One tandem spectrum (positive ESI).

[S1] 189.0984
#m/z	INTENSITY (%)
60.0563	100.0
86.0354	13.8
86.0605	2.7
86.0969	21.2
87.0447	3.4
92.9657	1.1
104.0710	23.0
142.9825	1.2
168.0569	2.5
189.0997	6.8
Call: C6H13N4O3+; most likely C6H12N4O3 as [M+H]+. No structure assigned. Class: Carboxylic acids and derivatives. Estimated probability 0.86. tR 0.8 min.
Peaks:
86.0969 = C5H12N+
104.0710 = C4H10NO2+ (C2H3N3O lost)
189.0997 = C6H13N4O3+ (precursor)
Structure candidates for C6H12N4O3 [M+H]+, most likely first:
ethyl 2-(diaminomethylidenecarbamoylamino)acetate, CCOC(=O)CNC(=O)N=C(N)N 0.17
4-(diaminomethylidenecarbamoylamino)butanoic acid, N=C(N)NC(=O)NCCCC(=O)O 0.12
other 0.71

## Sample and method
Sample origin: Desmarestia viridis
Mass spectrometer: Q Exactive HF
Study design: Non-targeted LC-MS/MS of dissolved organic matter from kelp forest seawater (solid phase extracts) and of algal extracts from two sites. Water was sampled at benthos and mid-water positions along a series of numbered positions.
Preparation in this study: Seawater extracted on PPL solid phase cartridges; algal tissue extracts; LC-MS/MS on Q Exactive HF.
Setting: kelp forest site 2
Material: algal tissue extract
Data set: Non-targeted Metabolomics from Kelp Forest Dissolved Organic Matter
